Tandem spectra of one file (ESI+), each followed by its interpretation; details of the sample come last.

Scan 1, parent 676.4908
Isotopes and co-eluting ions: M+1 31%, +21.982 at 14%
184.0732;1.000 [C5H15NO4P+]
[M+H]+ of PC 28:1, C36H70NO8P (rule-based lipid annotation). Observed at 6.7 min. Energy setting: 30.

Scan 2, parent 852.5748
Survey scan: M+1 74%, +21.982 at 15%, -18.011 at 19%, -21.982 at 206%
184.0732;1.000 [C5H15NO4P+]
Composition C47H83NO10P+; not identified further. Observed at 6.7 min. Energy setting: 30.

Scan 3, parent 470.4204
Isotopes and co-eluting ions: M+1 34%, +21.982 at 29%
88.1121;0.076 [C5H14N+]
129.1449;0.068
161.1763;0.064
227.2005;0.076 [C14H27O2+]
267.7366;0.072
270.2428;1.000 [C16H32NO2+]
288.2519;0.083 [C16H34NO3+ (loss of C12H22O)]
Likely formula C28H55NO4 ([M+H]+, ion C28H56NO4+). Observed at 6.7 min. Energy setting: 30.
Possible structures for C28H55NO4 [M+H]+ (probability): 2-[dodecanoyl(2-hydroxyethyl)amino]ethyl dodecanoate, CCCCCCCCCCCC(=O)OCCN(CCO)C(=O)CCCCCCCCCCC, p=43%; 2-(2-dodecanoyloxyethylamino)ethyl dodecanoate, CCCCCCCCCCCC(=O)OCCNCCOC(=O)CCCCCCCCCCC, p=8%; not listed, p=49%

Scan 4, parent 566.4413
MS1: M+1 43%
81.0700;0.086 [C6H9+]
102.0916;0.073 [C5H12NO+]
123.1168;0.272 [C9H15+]
309.2782;0.108 [C20H37O2+]
366.3363;1.000 [C23H44NO2+]
462.8550;0.076
566.4332;0.313
Best ion formula, uncertain: C33H60NO6+. Observed at 6.7 min. Energy setting: 30.

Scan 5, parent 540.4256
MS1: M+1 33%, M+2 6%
102.0912;0.046 [C5H12NO+]
123.1166;0.267 [C9H15+]
283.2629;0.159 [C18H35O2+]
340.3207;1.000 [C21H42NO2+]
341.3239;0.051
366.3365;0.042 [C23H44NO2+ (loss of C8H14O4)]
540.4255;0.406 [C31H58NO6+ (precursor)]
Composition C31H58NO6+; not identified further. Observed at 6.8 min. Energy setting: 30.

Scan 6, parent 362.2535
97.0648;0.809 [C6H9O+]
99.0440;1.000 [C5H7O2+]
111.0803;0.562 [C7H11O+]
113.0600;0.531 [C6H9O2+]
204.0539;0.388
Composition C18H36NO6+; not identified further. Observed at 6.8 min. Energy setting: 30.

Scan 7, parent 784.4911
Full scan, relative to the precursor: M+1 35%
91.0537;0.258 [C7H7+]
93.0699;0.217 [C7H9+]
95.0855;0.244 [C7H11+]
107.0857;0.207 [C8H11+]
117.0700;0.227 [C9H9+]
119.0852;0.299 [C9H11+]
131.0852;0.288 [C10H11+]
184.0728;1.000 [C5H15NO4P+]
359.2584;0.530 [C23H35O3+]
643.4699;0.770 [C43H63O4+ (loss of C2H8NO4P)]
Composition C45H71NO8P+; not identified further. Observed at 7.1 min. Energy setting: 30.

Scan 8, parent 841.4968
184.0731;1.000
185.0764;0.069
Unknown. Observed at 7.1 min. Energy setting: 30.

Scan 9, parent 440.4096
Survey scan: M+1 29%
62.0599;0.055 [C2H8NO+]
123.1166;0.031 [C9H15+]
283.2630;0.183 [C18H35O2+ (loss of C9H19NO)]
300.2896;0.139 [C18H38NO2+ (loss of C9H16O)]
340.3207;0.699 [C21H42NO2+ (loss of C6H12O)]
341.3242;0.037
440.4094;1.000 [C27H54NO3+ (precursor)]
Composition C27H54NO3+; not identified further. May be an in-source fragment. Observed at 7.1 min. Energy setting: 30.

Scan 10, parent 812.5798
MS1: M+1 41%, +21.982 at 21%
86.0963;0.102 [C5H12N+]
146.9815;0.203
184.0732;1.000 [C5H15NO4P+]
629.4536;0.305 [C35H66O7P+ (loss of C10H17NO2)]
753.4421;0.070
Best ion formula, uncertain: C45H83NO9P+. Observed at 7.1 min. Energy setting: 30.

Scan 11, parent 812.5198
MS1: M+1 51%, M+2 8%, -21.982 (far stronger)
86.0963;0.143 [C5H12N+]
146.9815;0.317 [C2H5NaO4P+]
184.0731;1.000
607.4721;0.045 [C40H63O4+]
629.4530;0.479
630.4581;0.043
753.4489;0.118
Composition C45H76NNaO8P+; not identified further. Observed at 7.1 min. Energy setting: 30.

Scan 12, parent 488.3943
51.9416;0.178
88.1121;0.225
127.1120;0.602 [C8H15O+]
327.2523;1.000 [C19H35O4+ (loss of C8H19NO2)]
Composition C27H54NO6+; not identified further. Observed at 7.2 min. Energy setting: 30.

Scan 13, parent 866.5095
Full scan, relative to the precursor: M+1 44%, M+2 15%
131.9324;0.139
162.9559;0.921 [C2H5KO4P+]
184.0731;1.000
215.0028;0.119
459.0974;0.157
807.4391;0.532
Lipid PC 40:9 (C48H78NO8P, [M+K]+); chains and positions are not fixed. This ion alone may not settle the call. Observed at 7.3 min. Energy setting: 30.

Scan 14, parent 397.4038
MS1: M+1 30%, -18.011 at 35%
57.0698;0.322 [C4H9+]
69.0699;0.257 [C5H9+]
71.0855;0.214 [C5H11+]
81.0696;0.560 [C6H9+]
83.0853;0.719 [C6H11+]
95.0853;1.000 [C7H11+]
97.1010;0.634 [C7H13+]
109.1010;0.838 [C8H13+]
111.1169;0.361 [C8H15+]
123.1165;0.433 [C9H15+]
Composition C26H53O2+; not identified further. Likely class: Fatty Acyls. Observed at 7.3 min. Energy setting: 30.

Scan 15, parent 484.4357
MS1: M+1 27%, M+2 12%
73.0284;0.144 [C3H5O2+]
102.0912;0.041 [C5H12NO+]
123.1164;0.061 [C9H15+]
129.0908;0.089 [C7H13O2+]
283.2612;0.197
300.2888;0.108 [C18H38NO2+ (loss of C11H20O2)]
340.2705;0.054
340.3209;0.917 [C21H42NO2+ (loss of C8H16O2)]
341.3206;0.042
484.4351;1.000 [C29H58NO4+ (precursor)]
Composition C29H58NO4+; not identified further. Observed at 7.3 min. Energy setting: 30.

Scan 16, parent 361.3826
81.0698;0.322 [C6H9+]
83.0857;0.241 [C6H11+]
95.0854;1.000 [C7H11+]
97.0646;0.168
97.1010;0.219 [C7H13+]
99.0442;0.205
109.1011;0.584 [C8H13+]
123.1163;0.365 [C9H15+]
186.0916;0.165
361.3830;0.328 [C26H49+ (precursor)]
Composition C26H49+; not identified further. Observed at 7.3 min. Energy setting: 30.

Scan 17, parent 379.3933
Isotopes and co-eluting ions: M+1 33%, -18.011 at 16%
57.0698;0.326 [C4H9+]
71.0855;0.251 [C5H11+]
81.0696;0.457 [C6H9+]
83.0854;0.675 [C6H11+]
95.0853;1.000 [C7H11+]
97.1008;0.568 [C7H13+]
109.1010;0.738 [C8H13+]
111.1169;0.343 [C8H15+]
123.1169;0.330 [C9H15+]
137.1329;0.219 [C10H17+]
Composition C26H51O+; not identified further. Observed at 7.4 min. Energy setting: 30.

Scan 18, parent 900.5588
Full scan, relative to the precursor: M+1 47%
95.0855;0.179 [C7H11+]
109.1011;0.110 [C8H13+]
117.0700;0.093 [C9H9+]
121.1005;0.067 [C9H13+]
133.1008;0.069 [C10H13+]
184.0738;0.076
265.2529;0.083 [C18H33O+]
339.2899;0.630
623.5031;1.000 [C41H67O4+]
624.5063;0.106
PI 38:6, C47H79O13P, [M+NH4]+; phosphatidylinositol by its class-specific fragments. Observed at 7.4 min. Energy setting: 30.

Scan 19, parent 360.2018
69.9400;0.342
88.1122;1.000 [C5H14N+]
99.0441;0.404 [C5H7O2+]
236.9284;0.364
Composition C17H30NO7+; not identified further. This ion alone may not settle the call. Observed at 7.5 min. Energy setting: 30.

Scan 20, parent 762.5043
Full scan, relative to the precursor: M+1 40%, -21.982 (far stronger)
86.0965;0.160 [C5H12N+]
95.1200;0.108
101.9874;0.117
107.0131;0.123
114.8925;0.111
146.9817;0.756 [C2H5NaO4P+]
184.0731;1.000
579.4411;0.182 [C38H59O4+ (loss of C3H15NNaO4P)]
580.4420;0.662
704.4421;0.154
Composition C41H74NNaO8P+; not identified further. Observed at 7.5 min. Energy setting: 30.

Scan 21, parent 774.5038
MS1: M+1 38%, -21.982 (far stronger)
86.0964;0.169 [C5H12N+]
146.9818;0.552 [C2H5NaO4P+]
184.0734;0.373
285.2446;0.071
569.4583;0.087
591.4390;1.000
592.4448;0.084
715.4310;0.297 [C39H65NaO8P+ (loss of C3H9N)]
774.5014;0.186 [C42H74NNaO8P+ (precursor)]
Likely formula C42H74NO8P ([M+Na]+, ion C42H74NNaO8P+). Observed at 7.5 min. Energy setting: 30.

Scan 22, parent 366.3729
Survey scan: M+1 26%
64.0706;0.053
161.1691;0.056
227.7533;0.059
231.9290;0.063
284.2943;0.496 [C18H38NO+ (loss of C6H10)]
366.3729;1.000 [C24H48NO+ (precursor)]
Composition C24H48NO+; not identified further. Observed at 7.5 min. Energy setting: 30.

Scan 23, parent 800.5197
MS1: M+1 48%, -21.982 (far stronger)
86.0963;0.228 [C5H12N+]
146.9816;0.672 [C2H5NaO4P+]
184.0732;0.711
311.2577;0.051 [C19H35O3+]
595.4712;0.117 [C39H63O4+]
617.4536;1.000
618.4567;0.076
741.4458;0.262 [C41H67NaO8P+ (loss of C3H9N)]
800.5187;0.156 [C44H76NNaO8P+ (precursor)]
Likely formula C44H76NO8P ([M+Na]+, ion C44H76NNaO8P+). Observed at 7.5 min. Energy setting: 30.

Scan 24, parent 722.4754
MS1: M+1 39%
81.0700;0.134 [C6H9+]
95.0851;0.155 [C7H11+]
105.0696;0.114 [C8H9+]
121.1008;0.153 [C9H13+]
123.1164;0.111 [C9H15+]
131.0861;0.129 [C10H11+]
184.0745;0.147 [C12H10NO+]
297.2434;0.676
359.2594;0.126 [C26H33N+•]
581.4562;1.000 [C38H61O4+ (loss of C2H8NO4P)]
Composition C40H69NO8P+; not identified further. Observed at 7.6 min. Energy setting: 30.

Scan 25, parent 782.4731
164.0087;0.044 [C2H8NNaO4P+]
184.0524;0.050
184.0732;1.000
185.0767;0.318
186.0777;0.236
187.0817;0.048
641.4564;0.051
Composition C43H70NNaO8P+; not identified further. This ion alone may not settle the call. Observed at 7.6 min. Energy setting: 30.

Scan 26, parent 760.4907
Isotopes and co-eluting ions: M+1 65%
81.0700;0.217 [C6H9+]
91.0543;0.188 [C7H7+]
93.0698;0.384 [C7H9+]
95.0853;0.298 [C7H11+]
107.0852;0.222 [C8H11+]
119.0852;0.167 [C9H11+]
121.1014;0.252 [C9H13+]
184.0740;0.440 [C5H15NO4P+]
335.2578;0.350 [C21H35O3+]
619.4705;1.000 [C41H63O4+ (loss of C2H8NO4P)]
Composition C43H71NO8P+; not identified further. Observed at 7.6 min. Energy setting: 30.

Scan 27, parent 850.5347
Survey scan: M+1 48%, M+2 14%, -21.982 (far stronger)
146.9816;0.448 [C2H5NaO4P+]
645.4877;0.042 [C43H65O4+]
667.4695;1.000
668.4731;0.088
791.4611;0.176 [C45H69NaO8P+ (loss of C3H9N)]
850.5334;0.084 [C48H78NNaO8P+ (precursor)]
Likely formula C48H78NO8P ([M+Na]+, ion C48H78NNaO8P+). Likely class: Glycerophospholipids. Observed at 7.7 min. Energy setting: 30.

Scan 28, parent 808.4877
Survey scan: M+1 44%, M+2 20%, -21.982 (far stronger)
86.0965;0.076 [C5H12N+]
184.0731;1.000
185.0765;0.299
186.0776;0.263
187.0818;0.046
667.4722;0.080
Composition C45H72NNaO8P+; not identified further. Likely class: Glycerophospholipids. This ion alone may not settle the call. Observed at 7.8 min. Energy setting: 30.

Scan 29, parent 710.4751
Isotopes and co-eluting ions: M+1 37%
81.0699;0.104 [C6H9+]
85.1010;0.099 [C6H13+]
93.0697;0.101 [C7H9+]
95.0855;0.168 [C7H11+]
109.1010;0.104 [C8H13+]
119.0850;0.141 [C9H11+]
211.2068;0.154
285.2425;0.650 [C17H33O3+]
569.4561;1.000 [C37H61O4+ (loss of C2H8NO4P)]
570.4657;0.121
phosphatidylethanolamine; PE 34:5; C39H68NO8P; [M+H]+. Observed at 7.9 min. Energy setting: 30.

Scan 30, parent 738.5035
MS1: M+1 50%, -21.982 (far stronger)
86.0966;0.264 [C5H12N+]
146.9816;1.000 [C2H5NaO4P+]
184.0733;0.170
292.9385;0.089
533.4565;0.294 [C34H61O4+]
555.4415;0.683 [C36H59O4+ (loss of C3H15NNaO4P)]
556.4387;0.118
597.4806;0.085
679.4323;0.261
738.5068;0.201 [C39H74NNaO8P+ (precursor)]
Composition C39H74NNaO8P+; not identified further. Observed at 8.1 min. Energy setting: 30.

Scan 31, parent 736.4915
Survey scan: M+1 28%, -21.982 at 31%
81.0698;0.114 [C6H9+]
93.0699;0.136 [C7H9+]
95.0852;0.131 [C7H11+]
117.0693;0.122 [C9H9+]
145.1007;0.168 [C11H13+]
179.1717;0.111
184.0729;0.117 [C5H15NO4P+]
311.2569;0.678 [C19H35O3+]
595.4720;1.000 [C39H63O4+ (loss of C2H8NO4P)]
596.4791;0.163 [C35H67NO4P+ (loss of C6H4O4)]
Composition C41H71NO8P+; not identified further. Observed at 8.1 min. Energy setting: 30.

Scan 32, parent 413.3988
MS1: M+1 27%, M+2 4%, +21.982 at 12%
55.0542;0.110 [C4H7+]
57.0697;0.450 [C4H9+]
69.0697;0.388 [C5H9+]
71.0855;0.409 [C5H11+]
83.0854;0.737 [C6H11+]
85.1009;0.255 [C6H13+]
97.1009;1.000 [C7H13+]
111.1166;0.671 [C8H15+]
125.1320;0.275 [C9H17+]
301.1411;0.157
Likely formula C26H52O3 ([M+H]+, ion C26H53O3+). Observed at 8.2 min. Energy setting: 30.

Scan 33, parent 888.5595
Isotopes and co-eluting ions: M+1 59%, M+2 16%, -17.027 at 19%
109.1017;0.171 [C8H13+]
110.0541;0.160
184.0738;0.491
230.2721;0.152
327.2903;0.626
611.5026;1.000 [C40H67O4+]
Fragments are those of a phosphatidylinositol. Mass fits PI 37:5, C46H79O13P, as [M+NH4]+. Observed at 8.2 min. Energy setting: 30.

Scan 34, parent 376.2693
76.9450;0.473
88.1122;1.000 [C5H14N+]
97.0645;0.548 [C6H9O+]
99.0439;0.520 [C5H7O2+]
167.0009;0.444
Composition C19H38NO6+; not identified further. Observed at 8.3 min. Energy setting: 30.

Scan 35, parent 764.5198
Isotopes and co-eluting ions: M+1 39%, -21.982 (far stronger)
86.0960;0.255 [C5H12N+]
123.1166;0.049 [C9H15+]
146.9817;0.933 [C2H5NaO4P+]
184.0733;0.112
559.4710;0.320 [C36H63O4+]
581.4542;1.000
582.4593;0.067
630.3726;0.046
705.4460;0.397 [C38H67NaO8P+ (loss of C3H9N)]
764.5208;0.187 [C41H76NNaO8P+ (precursor)]
Likely formula C41H76NO8P ([M+Na]+, ion C41H76NNaO8P+). Likely class: Glycerophospholipids. Observed at 8.4 min. Energy setting: 30.

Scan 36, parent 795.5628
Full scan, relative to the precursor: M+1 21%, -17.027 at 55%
86.0965;0.041 [C5H12N+]
184.0731;1.000 [C5H15NO4P+]
185.0765;0.358
186.0776;0.166
Composition C44H80N2O8P+; not identified further. This ion alone may not settle the call. Observed at 8.4 min. Energy setting: 30.

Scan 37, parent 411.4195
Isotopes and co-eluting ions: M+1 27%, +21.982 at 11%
69.0700;0.401 [C5H9+]
81.0695;0.410 [C6H9+]
83.0856;0.364 [C6H11+]
90.9586;0.245
95.0853;0.955 [C7H11+]
97.1013;0.585 [C7H13+]
109.1011;1.000 [C8H13+]
123.1170;0.449 [C9H15+]
152.1746;0.311
Likely formula C27H54O2 ([M+H]+, ion C27H55O2+). Observed at 8.4 min. Energy setting: 30.

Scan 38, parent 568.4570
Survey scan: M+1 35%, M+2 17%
102.0911;0.055 [C5H12NO+]
123.1164;0.259 [C9H15+]
311.2941;0.157 [C20H39O2+]
368.3521;1.000 [C23H46NO2+]
369.3554;0.059
394.3690;0.057
568.4569;0.363 [C33H62NO6+ (precursor)]
Best ion formula, uncertain: C33H62NO6+. Observed at 8.5 min. Energy setting: 30.

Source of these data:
Source: Caenorhabditis elegans
MS platform: Thermo Orbitrap ID-X Tribrid
Sample: genotype: osm-8(dr170) ptr-23(dr180) double mutant; time: day 1 adult; medium: NGM plates with OP50, 51 mM NaCl; method: positive mode lipidomics, C18; material: whole worms (day 1 adults); sample source: C.Elegans tissue
Dataset: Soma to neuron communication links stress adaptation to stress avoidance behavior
